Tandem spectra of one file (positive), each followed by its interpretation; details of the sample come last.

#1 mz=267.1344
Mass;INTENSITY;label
207.113;1000;C11H15N2O2+ loss of C2H4O2
165.102;878;C9H13N2O+
225.123;199;C11H17N2O3+ loss of C2H2O
208.117;129;
249.124;115;C13H17N2O3+ loss of H2O
59.050;91;C3H7O+
101.060;81;C5H9O2+
222.113;79;C12H16NO3+ loss of CH3NO
166.106;70;
99.044;70;C5H7O2+
149.096;61;C10H13O+
249.148;59;
123.081;58;C8H11O+
191.107;51;C12H15O2+ loss of CH4N2O2
121.101;51;C9H13+
183.113;50;C9H15N2O2+ loss of C4H4O2
209.118;48;
93.070;47;C7H9+
189.102;45;C11H13N2O+ loss of C2H6O3
249.111;44;
167.107;43;
267.134;42;precursor
109.065;42;C7H9O+
231.138;42;
97.065;41;C6H9O+
85.065;40;C5H9O+
145.101;40;
100.076;39;
Best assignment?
C13H19N2O4+; most likely C13H18N2O4 as [M+H]+. No structure assigned. Observed at 2.7 min.

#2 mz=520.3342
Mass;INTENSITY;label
89.060;1000;C4H9O2+
133.086;567;C6H13O3+
177.112;109;C8H17O4+
87.044;98;C4H7O2+
134.090;39;
90.063;36;
Annotation?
[M+NH4]+ of undecaethylene glycol (C22H46O12); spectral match. OCCOCCOCCOCCOCCOCCOCCOCCOCCOCCOCCO. Compound class: Organic oxygen compounds > Organooxygen compounds. Observed at 2.9 min.

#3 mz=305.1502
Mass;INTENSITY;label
164.071;1000;C9H10NO2+
182.082;271;C9H12NO3+
305.150;271;precursor
138.092;266;C8H12NO+
206.082;248;C11H12NO3+ loss of C5H9NO
152.071;141;C8H10NO2+
136.076;138;C8H10NO+
180.102;52;C10H14NO2+
86.097;42;C5H12N+
124.076;41;C7H10NO+
99.044;39;
126.092;39;
170.081;37;
289.155;37;
288.123;36;
What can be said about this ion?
Ion formula C16H21N2O4+; adduct and structure open. Observed at 2.9 min.

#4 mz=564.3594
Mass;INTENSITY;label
89.060;1000;C4H9O2+
133.086;588;C6H13O3+
87.044;117;C4H7O2+
177.112;115;C8H17O4+
90.063;41;
134.090;34;
131.071;34;C6H11O3+
Annotation?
Tentative: dodecaethylene glycol (C24H50O13, [M+NH4]+), OCCOCCOCCOCCOCCOCCOCCOCCOCCOCCOCCOCCO, or a close isomer. Compound class: Organic oxygen compounds > Organooxygen compounds. Observed at 2.9 min.

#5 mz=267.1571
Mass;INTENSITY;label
267.157;1000;precursor
99.044;103;C5H7O2+
109.065;54;C7H9O+
149.096;52;C10H13O+
249.112;52;
189.128;45;C13H17O+ loss of H7NaO3
123.081;44;C8H11O+
191.107;41;
231.138;36;
249.148;36;
93.070;35;C7H9+
111.081;35;C7H11O+
107.086;34;C8H11+
101.060;33;C5H9O2+
173.096;32;
127.076;31;C7H11O2+
171.117;29;C13H15+ loss of H9NaO4
167.107;29;C10H15O2+
83.049;28;C5H7O+
250.142;27;
105.070;27;C8H9+
85.065;26;C5H9O+
133.102;25;C10H13+
95.049;25;C6H7O+
81.070;25;C6H9+
145.102;24;C11H13+
209.117;22;
71.049;22;C4H7O+
Identity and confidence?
C13H24NaO4+; most likely C13H24O4 as [M+Na]+. No structure assigned. Another ion of the same compound would help confirm this. Observed at 2.9 min.

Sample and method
Organism or sample type: Homo sapiens
Acquired on: Q Exactive
Study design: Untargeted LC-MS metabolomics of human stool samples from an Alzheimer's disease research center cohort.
Material: stool
Study: U19 Stanford ADRC Samples
Keywords: metabolomics, stool samples
